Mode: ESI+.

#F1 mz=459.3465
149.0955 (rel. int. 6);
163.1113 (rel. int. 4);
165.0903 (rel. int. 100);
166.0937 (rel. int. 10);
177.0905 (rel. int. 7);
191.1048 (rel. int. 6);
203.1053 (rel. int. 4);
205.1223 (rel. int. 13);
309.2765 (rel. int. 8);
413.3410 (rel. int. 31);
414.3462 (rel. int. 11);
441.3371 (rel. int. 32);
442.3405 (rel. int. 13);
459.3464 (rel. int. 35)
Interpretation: Assigned ions: 441.3371 C29H45O3+, 165.0903 C10H13O2+. The ion is C29H47O4+. Class: Prenol lipids. Elutes at 466 s.

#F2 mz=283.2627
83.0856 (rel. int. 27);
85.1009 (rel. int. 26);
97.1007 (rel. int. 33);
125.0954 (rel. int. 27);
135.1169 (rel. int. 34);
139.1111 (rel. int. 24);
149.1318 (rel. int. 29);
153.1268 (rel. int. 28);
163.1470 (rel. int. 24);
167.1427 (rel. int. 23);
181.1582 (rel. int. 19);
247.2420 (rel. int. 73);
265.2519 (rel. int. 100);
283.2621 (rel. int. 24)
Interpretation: The ion is C18H35O2+. Elutes at 385 s.

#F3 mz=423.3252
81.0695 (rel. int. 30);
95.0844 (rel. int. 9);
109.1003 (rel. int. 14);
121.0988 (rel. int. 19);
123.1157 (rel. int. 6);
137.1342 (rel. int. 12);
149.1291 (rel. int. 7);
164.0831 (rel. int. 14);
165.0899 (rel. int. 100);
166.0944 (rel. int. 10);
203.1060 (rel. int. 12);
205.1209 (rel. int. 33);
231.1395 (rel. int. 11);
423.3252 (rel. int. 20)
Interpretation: The ion is C29H43O2+. Class: Prenol lipids. Elutes at 523 s.
Structure candidates, most likely first: Vatiquinone, CC(C)=CCCC(C)=CCCC(C)=CCCC(C)(O)CCC1=C(C)C(=O)C(C)=C(C)C1=O as [M+H-H2O]+ (0.30); CC(C)=CCCC(C)=CC=CC(C)=CCCC1(C)CCc2c(C)c(O)c(C)c(C)c2O1 as [M+H]+ (0.10); other (0.60)

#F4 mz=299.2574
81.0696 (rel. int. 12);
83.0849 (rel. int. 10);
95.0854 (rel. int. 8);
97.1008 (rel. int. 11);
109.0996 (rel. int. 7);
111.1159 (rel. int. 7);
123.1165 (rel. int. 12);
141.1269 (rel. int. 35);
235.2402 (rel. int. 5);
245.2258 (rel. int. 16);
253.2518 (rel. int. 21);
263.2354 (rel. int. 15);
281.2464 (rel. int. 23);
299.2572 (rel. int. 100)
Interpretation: The ion is C18H35O3+. Class: Fatty Acyls. Elutes at 396 s.

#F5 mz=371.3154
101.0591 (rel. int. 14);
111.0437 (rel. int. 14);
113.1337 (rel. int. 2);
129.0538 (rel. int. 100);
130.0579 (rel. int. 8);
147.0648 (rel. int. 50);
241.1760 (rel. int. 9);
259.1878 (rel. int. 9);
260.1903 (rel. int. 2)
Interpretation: Main product ions: 147.0648 C6H11O4+, 129.0538 C6H9O3+, 111.0437 C6H7O2+, 101.0591 C5H9O2+. Level 2: Di(2-ethylhexyl) adipate | C22H42O4 | [M+H]+ | CCCCC(CC)COC(=O)CCCCC(=O)OCC(CC)CCCC. (Fatty Acyls). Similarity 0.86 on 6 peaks. Elutes at 501 s.

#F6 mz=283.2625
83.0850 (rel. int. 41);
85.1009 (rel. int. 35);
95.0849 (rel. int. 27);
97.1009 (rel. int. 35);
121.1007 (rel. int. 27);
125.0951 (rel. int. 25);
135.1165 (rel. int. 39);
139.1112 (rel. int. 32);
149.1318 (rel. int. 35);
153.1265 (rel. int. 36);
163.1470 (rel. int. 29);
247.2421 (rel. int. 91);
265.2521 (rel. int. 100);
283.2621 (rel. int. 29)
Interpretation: The ion is C18H35O2+. Elutes at 387 s.

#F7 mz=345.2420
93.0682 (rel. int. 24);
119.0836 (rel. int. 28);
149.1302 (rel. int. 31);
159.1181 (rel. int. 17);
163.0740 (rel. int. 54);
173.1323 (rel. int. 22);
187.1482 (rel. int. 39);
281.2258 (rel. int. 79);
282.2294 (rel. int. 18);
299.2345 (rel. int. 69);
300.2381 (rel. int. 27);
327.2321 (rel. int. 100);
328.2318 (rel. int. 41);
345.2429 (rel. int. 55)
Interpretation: The ion is C22H33O3+. Elutes at 365 s.

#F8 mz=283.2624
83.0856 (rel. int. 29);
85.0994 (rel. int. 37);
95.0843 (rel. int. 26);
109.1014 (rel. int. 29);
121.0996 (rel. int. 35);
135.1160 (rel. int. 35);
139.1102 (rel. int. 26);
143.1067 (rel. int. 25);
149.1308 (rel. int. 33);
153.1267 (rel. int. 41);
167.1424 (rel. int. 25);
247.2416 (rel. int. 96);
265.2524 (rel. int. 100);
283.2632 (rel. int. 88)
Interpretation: Main product ions: 265.2524 C18H33O+, 247.2416 C18H31+. The ion is C18H35O2+. Elutes at 460 s.

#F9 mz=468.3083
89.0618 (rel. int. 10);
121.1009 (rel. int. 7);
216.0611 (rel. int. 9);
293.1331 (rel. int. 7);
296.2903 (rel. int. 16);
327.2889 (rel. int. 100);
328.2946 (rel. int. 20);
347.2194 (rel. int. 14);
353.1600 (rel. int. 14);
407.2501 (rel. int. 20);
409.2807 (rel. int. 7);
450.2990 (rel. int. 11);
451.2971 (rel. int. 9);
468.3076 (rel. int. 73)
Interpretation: Fragments are those of a lysophosphatidylethanolamine. Mass fits LPE 17:0, C22H46NO7P, as [M+H]+. Elutes at 364 s.

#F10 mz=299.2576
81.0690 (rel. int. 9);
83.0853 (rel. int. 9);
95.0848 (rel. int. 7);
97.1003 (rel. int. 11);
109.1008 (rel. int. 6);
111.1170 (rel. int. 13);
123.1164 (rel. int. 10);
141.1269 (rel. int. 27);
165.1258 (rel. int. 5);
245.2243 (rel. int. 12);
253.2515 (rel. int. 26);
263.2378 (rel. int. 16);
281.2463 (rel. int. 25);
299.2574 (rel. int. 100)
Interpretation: The ion is C18H35O3+. Elutes at 398 s.

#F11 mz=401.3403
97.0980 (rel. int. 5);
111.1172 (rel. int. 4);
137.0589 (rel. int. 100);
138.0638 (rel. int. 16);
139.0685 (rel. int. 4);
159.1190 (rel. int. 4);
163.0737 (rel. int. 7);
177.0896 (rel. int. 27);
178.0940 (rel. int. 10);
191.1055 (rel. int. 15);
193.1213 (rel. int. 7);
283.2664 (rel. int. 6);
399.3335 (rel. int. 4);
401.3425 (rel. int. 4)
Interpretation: Fragments: 191.1055 C12H15O2+, 177.0896 C11H13O2+, 137.0589 C8H9O2+. The ion is C27H45O2+. Class: Prenol lipids. Elutes at 453 s.
Structure candidates for C27H44O2 [M+H]+, most likely first: CC(=CCCC1(C)CCc2cc(O)cc(C)c2O1)CCCC(C)CCCC(C)C (0.30); other (0.70)

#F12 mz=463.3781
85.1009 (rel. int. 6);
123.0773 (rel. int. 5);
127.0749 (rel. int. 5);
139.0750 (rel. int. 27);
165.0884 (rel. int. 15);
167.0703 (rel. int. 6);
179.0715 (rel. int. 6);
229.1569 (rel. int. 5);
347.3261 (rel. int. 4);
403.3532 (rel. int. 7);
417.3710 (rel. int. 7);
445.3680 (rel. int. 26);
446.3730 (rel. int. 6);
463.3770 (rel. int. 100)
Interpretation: The ion is C29H51O4+. Elutes at 509 s.

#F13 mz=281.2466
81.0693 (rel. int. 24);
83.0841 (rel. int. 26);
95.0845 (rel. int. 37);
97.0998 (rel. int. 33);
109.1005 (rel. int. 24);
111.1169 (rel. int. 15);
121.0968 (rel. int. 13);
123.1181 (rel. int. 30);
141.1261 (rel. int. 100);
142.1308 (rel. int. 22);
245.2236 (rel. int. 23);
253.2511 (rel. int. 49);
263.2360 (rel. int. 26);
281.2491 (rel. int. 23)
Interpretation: The ion is C18H33O2+. Elutes at 397 s.

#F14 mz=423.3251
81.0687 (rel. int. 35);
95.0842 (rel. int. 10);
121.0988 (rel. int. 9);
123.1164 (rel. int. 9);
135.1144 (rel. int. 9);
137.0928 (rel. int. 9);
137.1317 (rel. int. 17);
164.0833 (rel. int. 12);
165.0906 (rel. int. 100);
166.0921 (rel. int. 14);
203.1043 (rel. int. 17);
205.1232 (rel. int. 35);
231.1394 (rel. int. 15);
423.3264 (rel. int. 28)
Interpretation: Main product ions: 165.0906 C10H13O2+, 81.0687 C6H9+. The ion is C29H43O2+. Class: Prenol lipids. Elutes at 522 s.
Structure candidates, most likely first: Vatiquinone, CC(C)=CCCC(C)=CCCC(C)=CCCC(C)(O)CCC1=C(C)C(=O)C(C)=C(C)C1=O as [M+H-H2O]+ (0.30); CC(C)=CCCC(C)=CC=CC(C)=CCCC1(C)CCc2c(C)c(O)c(C)c(C)c2O1 as [M+H]+ (0.10); other (0.60)

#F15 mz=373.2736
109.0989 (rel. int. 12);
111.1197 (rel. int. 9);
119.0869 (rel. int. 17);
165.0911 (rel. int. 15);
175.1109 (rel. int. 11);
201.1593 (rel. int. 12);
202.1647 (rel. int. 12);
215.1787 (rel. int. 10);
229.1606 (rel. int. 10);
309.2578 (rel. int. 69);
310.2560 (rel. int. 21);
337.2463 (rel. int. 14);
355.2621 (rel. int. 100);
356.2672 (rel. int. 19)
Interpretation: Peaks explained: 355.2621 C24H35O2+, 309.2578 C23H33+. The ion is C24H37O3+. Class: Steroids and steroid derivatives. Elutes at 394 s.

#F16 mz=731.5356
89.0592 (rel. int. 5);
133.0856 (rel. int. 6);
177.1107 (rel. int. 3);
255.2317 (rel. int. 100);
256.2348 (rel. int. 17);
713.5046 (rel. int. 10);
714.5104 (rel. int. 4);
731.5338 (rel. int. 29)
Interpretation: No annotation. Elutes at 410 s.

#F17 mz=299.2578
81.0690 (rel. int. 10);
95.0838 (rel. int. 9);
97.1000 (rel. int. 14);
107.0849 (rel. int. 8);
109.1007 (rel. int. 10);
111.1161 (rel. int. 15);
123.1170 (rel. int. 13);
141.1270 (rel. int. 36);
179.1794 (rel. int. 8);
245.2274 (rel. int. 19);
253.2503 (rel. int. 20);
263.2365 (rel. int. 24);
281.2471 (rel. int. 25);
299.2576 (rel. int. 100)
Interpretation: Main product ions: 281.2471 C18H33O2+, 263.2365 C18H31O+, 253.2503 C17H33O+, 141.1270 C9H17O+, 111.1161 C8H15+, 97.1000 C7H13+. The ion is C18H35O3+. Elutes at 395 s.

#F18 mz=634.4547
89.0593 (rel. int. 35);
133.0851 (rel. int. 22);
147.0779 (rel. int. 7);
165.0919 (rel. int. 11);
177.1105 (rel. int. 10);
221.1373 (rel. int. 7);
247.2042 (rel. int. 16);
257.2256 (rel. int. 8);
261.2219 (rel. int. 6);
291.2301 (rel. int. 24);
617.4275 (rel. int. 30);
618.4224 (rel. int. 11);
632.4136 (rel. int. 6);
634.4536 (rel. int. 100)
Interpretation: The ion is C33H64NO10+. Elutes at 383 s.

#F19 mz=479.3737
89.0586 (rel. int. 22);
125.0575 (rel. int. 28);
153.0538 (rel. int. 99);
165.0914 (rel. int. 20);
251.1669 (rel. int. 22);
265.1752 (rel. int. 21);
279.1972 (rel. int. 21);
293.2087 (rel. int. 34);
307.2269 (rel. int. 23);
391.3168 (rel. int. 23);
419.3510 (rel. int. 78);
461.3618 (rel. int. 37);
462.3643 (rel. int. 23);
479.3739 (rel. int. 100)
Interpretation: The ion is C29H51O5+. Elutes at 508 s.

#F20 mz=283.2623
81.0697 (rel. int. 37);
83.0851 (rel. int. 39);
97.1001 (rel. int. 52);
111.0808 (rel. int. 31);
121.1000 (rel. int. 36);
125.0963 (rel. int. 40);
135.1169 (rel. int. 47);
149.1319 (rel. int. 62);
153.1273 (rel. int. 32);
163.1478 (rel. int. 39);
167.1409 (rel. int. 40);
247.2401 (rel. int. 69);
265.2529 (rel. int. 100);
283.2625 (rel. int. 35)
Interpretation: The ion is C18H35O2+. Elutes at 463 s.

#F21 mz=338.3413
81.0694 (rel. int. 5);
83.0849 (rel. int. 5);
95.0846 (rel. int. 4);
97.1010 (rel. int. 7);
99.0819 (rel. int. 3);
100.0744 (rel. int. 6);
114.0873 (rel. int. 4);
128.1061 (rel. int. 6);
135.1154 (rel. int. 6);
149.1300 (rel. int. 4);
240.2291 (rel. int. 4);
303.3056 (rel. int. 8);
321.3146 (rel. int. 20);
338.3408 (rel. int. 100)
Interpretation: Likely formula C22H43NO ([M+H]+, ion C22H44NO+). Class: Fatty Acyls. Elutes at 500 s.

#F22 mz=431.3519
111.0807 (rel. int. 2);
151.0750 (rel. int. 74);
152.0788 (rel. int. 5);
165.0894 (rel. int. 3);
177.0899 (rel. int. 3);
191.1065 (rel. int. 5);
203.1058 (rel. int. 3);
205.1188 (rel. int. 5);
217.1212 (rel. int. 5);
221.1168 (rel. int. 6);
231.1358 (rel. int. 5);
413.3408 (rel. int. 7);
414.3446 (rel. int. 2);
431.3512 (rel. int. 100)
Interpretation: The ion is C28H47O3+. Class: Prenol lipids. Elutes at 404 s.

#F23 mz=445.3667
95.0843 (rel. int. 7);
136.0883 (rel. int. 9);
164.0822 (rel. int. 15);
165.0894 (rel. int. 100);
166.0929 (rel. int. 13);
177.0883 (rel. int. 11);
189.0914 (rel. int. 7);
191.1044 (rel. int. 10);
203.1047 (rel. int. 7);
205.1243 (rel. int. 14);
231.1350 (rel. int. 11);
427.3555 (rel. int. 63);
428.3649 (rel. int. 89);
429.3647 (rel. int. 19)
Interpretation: Assigned ions: 427.3555 C29H47O2+, 203.1047 C13H15O2+, 189.0914 C12H13O2+, 165.0894 C10H13O2+, 95.0843 C7H11+. The ion is C29H49O3+. Class: Prenol lipids. Elutes at 484 s.

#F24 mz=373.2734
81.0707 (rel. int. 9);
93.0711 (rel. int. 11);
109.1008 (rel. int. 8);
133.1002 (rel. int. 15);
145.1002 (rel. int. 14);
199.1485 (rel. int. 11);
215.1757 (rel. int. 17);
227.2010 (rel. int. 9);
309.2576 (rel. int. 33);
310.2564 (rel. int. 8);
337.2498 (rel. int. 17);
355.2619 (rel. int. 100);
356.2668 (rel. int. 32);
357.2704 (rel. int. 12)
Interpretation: The ion is C24H37O3+. Class: Steroids and steroid derivatives. Elutes at 392 s.

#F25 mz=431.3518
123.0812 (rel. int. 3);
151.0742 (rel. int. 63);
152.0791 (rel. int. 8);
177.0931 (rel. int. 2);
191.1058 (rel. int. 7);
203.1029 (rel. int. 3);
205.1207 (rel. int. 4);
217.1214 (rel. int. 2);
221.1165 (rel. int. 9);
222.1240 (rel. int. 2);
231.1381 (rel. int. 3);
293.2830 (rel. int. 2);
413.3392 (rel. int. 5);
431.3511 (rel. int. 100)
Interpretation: Peaks explained: 221.1165 C13H17O3+, 191.1058 C12H15O2+, 151.0742 C9H11O2+. The ion is C28H47O3+. Class: Prenol lipids. Elutes at 405 s.

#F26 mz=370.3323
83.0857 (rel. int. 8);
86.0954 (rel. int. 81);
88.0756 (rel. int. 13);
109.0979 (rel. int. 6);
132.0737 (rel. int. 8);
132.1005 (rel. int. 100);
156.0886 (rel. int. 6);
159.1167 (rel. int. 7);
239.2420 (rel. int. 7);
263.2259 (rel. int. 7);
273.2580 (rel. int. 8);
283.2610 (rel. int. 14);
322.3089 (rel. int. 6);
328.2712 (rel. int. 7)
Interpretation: Likely formula C22H43NO3 ([M+H]+, ion C22H44NO3+). Class: Carboxylic acids and derivatives. Elutes at 452 s.
Structure candidates for C22H43NO3 [M+H]+, most likely first: Leu-C16:0, CCCCCCCCCCCCCCCC(=O)NC(CC(C)C)C(=O)O (0.38); N-Palmitoyl isoleucine, CCCCCCCCCCCCCCCC(=O)NC(C(=O)O)C(C)CC (0.15); other (0.47)

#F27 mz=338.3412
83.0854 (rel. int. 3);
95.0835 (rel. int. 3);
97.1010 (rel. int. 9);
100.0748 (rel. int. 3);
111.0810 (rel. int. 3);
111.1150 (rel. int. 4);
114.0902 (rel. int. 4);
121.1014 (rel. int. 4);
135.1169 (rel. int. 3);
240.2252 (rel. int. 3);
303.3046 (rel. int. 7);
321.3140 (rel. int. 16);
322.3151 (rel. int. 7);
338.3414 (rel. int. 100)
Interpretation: Likely formula C22H43NO ([M+H]+, ion C22H44NO+). Class: Fatty Acyls. Elutes at 502 s.

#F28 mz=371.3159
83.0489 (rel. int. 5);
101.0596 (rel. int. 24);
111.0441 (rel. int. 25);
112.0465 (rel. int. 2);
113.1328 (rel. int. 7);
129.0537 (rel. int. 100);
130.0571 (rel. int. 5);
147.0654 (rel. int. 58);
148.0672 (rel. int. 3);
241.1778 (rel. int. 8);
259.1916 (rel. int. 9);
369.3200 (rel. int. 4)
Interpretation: C22H42O4, [M+H]+: Di(2-ethylhexyl) adipate or an isomer (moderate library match). CCCCC(CC)COC(=O)CCCCC(=O)OCC(CC)CCCC. Belongs to Lipids and lipid-like molecules > Fatty Acyls. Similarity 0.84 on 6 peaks. Elutes at 501 s.

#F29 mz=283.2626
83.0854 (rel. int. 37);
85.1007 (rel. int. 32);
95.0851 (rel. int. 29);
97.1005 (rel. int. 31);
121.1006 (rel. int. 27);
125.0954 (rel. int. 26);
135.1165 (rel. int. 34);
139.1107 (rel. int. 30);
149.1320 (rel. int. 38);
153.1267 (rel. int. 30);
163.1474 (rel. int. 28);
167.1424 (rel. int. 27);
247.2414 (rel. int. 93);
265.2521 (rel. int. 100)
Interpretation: The ion is C18H35O2+. Elutes at 386 s.

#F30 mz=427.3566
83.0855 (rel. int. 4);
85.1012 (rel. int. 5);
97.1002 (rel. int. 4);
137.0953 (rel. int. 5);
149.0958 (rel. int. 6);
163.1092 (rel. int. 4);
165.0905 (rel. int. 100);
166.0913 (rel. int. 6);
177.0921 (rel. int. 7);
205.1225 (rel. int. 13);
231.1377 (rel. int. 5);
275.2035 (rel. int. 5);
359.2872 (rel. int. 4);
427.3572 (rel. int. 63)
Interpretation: The ion is C29H47O2+. Class: Prenol lipids. Elutes at 447 s.
Structure candidates for C29H46O2 [M+H]+, most likely first: CC(C)=CCCC(C)=CCCC(C)CCCC1(C)CCc2c(C)c(O)c(C)c(C)c2O1 (0.34); other (0.66)

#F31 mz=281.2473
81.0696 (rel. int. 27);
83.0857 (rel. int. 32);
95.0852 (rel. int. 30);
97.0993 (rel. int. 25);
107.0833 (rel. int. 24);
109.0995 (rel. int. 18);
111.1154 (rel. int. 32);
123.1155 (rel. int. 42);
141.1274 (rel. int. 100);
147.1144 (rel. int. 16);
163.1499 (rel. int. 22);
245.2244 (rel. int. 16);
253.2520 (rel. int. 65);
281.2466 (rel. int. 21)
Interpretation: Main product ions: 253.2520 C17H33O+, 141.1274 C9H17O+, 123.1155 C9H15+, 111.1154 C8H15+, 95.0852 C7H11+, 83.0857 C6H11+. The ion is C18H33O2+. Elutes at 398 s.

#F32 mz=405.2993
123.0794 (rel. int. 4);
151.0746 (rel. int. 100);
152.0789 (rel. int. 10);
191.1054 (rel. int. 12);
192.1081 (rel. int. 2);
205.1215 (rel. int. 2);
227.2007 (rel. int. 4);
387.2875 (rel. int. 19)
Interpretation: Peaks explained: 387.2875 C25H39O3+, 227.2007 C14H27O2+, 191.1054 C12H15O2+, 151.0746 C9H11O2+. The ion is C25H41O4+. Class: Prenol lipids. Elutes at 409 s.

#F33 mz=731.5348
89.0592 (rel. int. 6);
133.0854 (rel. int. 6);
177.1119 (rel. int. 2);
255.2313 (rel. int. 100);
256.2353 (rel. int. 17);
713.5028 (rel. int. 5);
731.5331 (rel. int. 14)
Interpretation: Not annotated. Elutes at 411 s.

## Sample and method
Organism or sample type: Homo sapiens
Instrument: maXis impact HD
Preparation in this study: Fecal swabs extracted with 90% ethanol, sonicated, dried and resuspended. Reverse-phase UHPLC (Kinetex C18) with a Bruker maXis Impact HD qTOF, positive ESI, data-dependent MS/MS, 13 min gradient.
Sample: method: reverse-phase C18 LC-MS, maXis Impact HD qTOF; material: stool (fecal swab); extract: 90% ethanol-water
Data set: American Gut Phase 1 - Metabolomics
